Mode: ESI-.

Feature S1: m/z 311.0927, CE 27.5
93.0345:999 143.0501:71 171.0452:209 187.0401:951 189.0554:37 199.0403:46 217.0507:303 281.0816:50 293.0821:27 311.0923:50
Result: Ion formula C18H15O5-; adduct and structure open. Confidence 0.99.

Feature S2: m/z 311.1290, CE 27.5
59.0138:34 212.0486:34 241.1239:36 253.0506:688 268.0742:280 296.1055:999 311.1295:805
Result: Ion formula C19H19O4-; adduct and structure open. Confidence 1.00.

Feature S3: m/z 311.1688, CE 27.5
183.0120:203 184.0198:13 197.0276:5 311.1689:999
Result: C17H27O3S-; most likely C17H28O3S as [M-H]-. No structure assigned. Class: Benzene and substituted derivatives. Confidence 0.99.
Candidates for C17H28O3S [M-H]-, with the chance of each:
4-undecan-3-ylbenzenesulfonic acid, CCCCCCCCC(CC)c1ccc(S(=O)(=O)O)cc1, p=0.13
4-undecan-6-ylbenzenesulfonic acid, CCCCCC(CCCCC)c1ccc(S(=O)(=O)O)cc1, p=0.11
C11-LAS, CCCCCCC(CCCC)c1ccc(S(=O)(=O)O)cc1, p=0.07
4-undecan-2-ylbenzenesulfonic acid, CCCCCCCCCC(C)c1ccc(S(=O)(=O)O)cc1, p=0.07
something else, p=0.62

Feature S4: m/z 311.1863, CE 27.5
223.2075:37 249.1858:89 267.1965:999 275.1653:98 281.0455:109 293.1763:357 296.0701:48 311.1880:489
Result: Fragments: 293.1763 C17H25O4-, 267.1965 C16H27O3-. C17H27O5-; most likely C17H28O5 as [M-H]-. No structure assigned. Confidence 0.98.
Candidates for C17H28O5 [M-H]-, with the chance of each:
11-(2-hydroxy-3,4-dimethyl-5-oxofuran-2-yl)undecanoic acid, CC1=C(C)C(O)(CCCCCCCCCCC(=O)O)OC1=O, p=0.35
something else, p=0.65

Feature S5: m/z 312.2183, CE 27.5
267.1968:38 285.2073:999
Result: Ion formula C17H30NO4-; adduct and structure open. Confidence 0.98.
Candidates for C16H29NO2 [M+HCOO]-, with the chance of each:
Allopumiliotoxin 267A, CCCCC(C)C=C1CN2CCCC2C(C)(O)C1O, p=0.30
something else, p=0.70

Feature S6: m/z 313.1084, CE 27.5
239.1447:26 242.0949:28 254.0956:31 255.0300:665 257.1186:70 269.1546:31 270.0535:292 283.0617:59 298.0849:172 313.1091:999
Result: Assigned ions: 283.0617 C16H11O5-, 257.1186 C16H17O3-. C18H17O5-; most likely C18H18O5 as [M-H]-. No structure assigned. Confidence 0.99.
Candidates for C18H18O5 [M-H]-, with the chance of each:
COc1cc(C)c2c3c(c(O)c4c2c1C(=O)O4)C(C)(C)C(C)O3, p=0.20
bipolaride E, COc1cc(C)c2c3c(c(O)c4c2c1OC4=O)C(C)(C)C(C)O3, p=0.08
COc1ccc2c(c1)OC(=O)c1ccc(OC(C)C)c(C)c1O2, p=0.03
something else, p=0.69

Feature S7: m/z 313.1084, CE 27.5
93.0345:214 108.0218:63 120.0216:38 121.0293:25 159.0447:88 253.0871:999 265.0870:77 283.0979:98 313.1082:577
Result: Ion formula C18H17O5-; adduct and structure open. Confidence 1.00.

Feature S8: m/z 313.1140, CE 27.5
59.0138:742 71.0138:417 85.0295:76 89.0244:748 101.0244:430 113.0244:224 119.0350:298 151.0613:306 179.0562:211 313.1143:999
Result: Ion formula C11H21O10-; adduct and structure open. Confidence 1.00.

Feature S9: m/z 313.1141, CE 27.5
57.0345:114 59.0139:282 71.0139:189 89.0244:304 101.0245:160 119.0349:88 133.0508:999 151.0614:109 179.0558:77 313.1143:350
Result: C11H21O10-; most likely C11H22O10 as [M-H]-. No structure assigned. Confidence 0.98.
Candidates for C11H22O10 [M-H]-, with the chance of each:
4-O-(beta-Glucopyranosyl)-ribitol, OCC(O)C(O)C(CO)OC1OC(CO)C(O)C(O)C1O, p=0.10
OCC(O)C(O)C(O)COC1OC(CO)C(O)C(O)C1O, p=0.06
something else, p=0.84

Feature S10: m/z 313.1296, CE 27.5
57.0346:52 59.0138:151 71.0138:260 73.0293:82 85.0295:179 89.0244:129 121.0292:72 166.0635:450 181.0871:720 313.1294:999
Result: C15H21O7-; most likely C15H22O7 as [M-H]-. No structure assigned. Confidence 1.00.
Candidates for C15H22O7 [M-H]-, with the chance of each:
COc1cc(CCCOC2OCC(O)C(O)C2O)ccc1O (in silico), p=0.08
CC(CCc1ccc(O)cc1O)OC1OCC(O)C(O)C1O, p=0.06
COc1ccc(CCCOC2OCC(O)C(O)C2O)cc1O (in silico), p=0.03
something else, p=0.83

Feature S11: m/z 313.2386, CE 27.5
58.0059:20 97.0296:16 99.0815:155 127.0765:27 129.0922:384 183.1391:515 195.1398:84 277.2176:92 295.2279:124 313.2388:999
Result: [M-H]- of FA 18:1;O2, C18H34O4; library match, given at the level the spectrum supports. Class: fatty acid. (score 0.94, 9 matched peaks).

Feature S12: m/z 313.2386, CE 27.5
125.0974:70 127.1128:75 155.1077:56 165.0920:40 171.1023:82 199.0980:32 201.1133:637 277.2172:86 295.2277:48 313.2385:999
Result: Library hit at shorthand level: FA 18:1;O2 | C18H34O4 | [M-H]-. Class: fatty acid.

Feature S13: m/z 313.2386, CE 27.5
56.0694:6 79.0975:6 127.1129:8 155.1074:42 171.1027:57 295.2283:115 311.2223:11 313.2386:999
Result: C18H33O4-; most likely C18H34O4 as [M-H]-. No structure assigned. Class: Fatty Acyls. Confidence 0.98.

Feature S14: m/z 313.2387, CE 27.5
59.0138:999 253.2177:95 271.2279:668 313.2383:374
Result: C18H33O4-; most likely C18H34O4 as [M-H]-. No structure assigned. Class: Fatty Acyls. Confidence 0.99.
Candidates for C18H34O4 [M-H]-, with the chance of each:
11-acetyloxyhexadecanoic acid, CCCCCC(CCCCCCCCCC(=O)O)OC(C)=O, p=0.10
8-acetyloxyhexadecanoic acid, CCCCCCCCC(CCCCCCC(=O)O)OC(C)=O, p=0.10
7-acetyloxyhexadecanoic acid, CCCCCCCCCC(CCCCCC(=O)O)OC(C)=O, p=0.08
9-acetyloxyhexadecanoic acid, CCCCCCCC(CCCCCCCC(=O)O)OC(C)=O, p=0.07
something else, p=0.65

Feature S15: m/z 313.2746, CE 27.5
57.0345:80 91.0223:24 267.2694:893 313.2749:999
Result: Assigned ions: 267.2694 C18H35O-, 57.0345 C3H5O-. Ion formula C19H37O3-; adduct and structure open. Confidence 1.00.

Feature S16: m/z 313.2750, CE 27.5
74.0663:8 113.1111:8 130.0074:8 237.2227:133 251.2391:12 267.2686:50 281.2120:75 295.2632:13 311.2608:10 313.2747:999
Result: Ion formula C19H37O3-; adduct and structure open. Confidence 0.99.

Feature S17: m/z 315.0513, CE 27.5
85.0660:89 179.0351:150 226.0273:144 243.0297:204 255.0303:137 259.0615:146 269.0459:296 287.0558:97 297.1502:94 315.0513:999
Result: Assigned ions: 269.0459 C15H9O5-, 259.0615 C14H11O5-, 243.0297 C13H7O5-, 179.0351 C9H7O4-. Ion formula C16H11O7-; adduct and structure open. Confidence 1.00.

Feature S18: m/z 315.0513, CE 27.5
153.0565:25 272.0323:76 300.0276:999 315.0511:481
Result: Ion formula C16H11O7-; adduct and structure open. Class: Flavonoids. Confidence 1.00.

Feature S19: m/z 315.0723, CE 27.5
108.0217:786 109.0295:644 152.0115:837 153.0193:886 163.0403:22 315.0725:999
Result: C13H15O9-; most likely C13H16O9 as [M-H]-. No structure assigned. Class: Organooxygen compounds. Confidence 1.00.
Candidates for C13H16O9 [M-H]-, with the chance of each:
gentisic acid 5-O-beta-glucoside, O=C(O)c1cc(OC2OC(CO)C(O)C(O)C2O)ccc1O, p=0.15
Protocatechuic acid 4-O-beta-glucoside, O=C(O)c1ccc(OC2OC(CO)C(O)C(O)C2O)c(O)c1, p=0.04
2,3-dihydroxybenzoic acid 3-O-glucoside, O=C(O)c1cccc(OC2OC(CO)C(O)C(O)C2O)c1O, p=0.03
2,5-dihydroxybenzoic acid 2-O-glucoside, O=C(O)c1cc(O)ccc1OC1OC(CO)C(O)C(O)C1O, p=0.03
something else, p=0.75

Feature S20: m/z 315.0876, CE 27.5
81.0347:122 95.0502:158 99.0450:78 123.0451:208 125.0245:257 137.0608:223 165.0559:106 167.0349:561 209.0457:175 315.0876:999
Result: C17H15O6-; most likely C17H16O6 as [M-H]-. No structure assigned. Confidence 0.99.

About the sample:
Species named by the depositors: Taxus wallichiana var. chinensis
Mass spectrometer: Q Exactive
Study: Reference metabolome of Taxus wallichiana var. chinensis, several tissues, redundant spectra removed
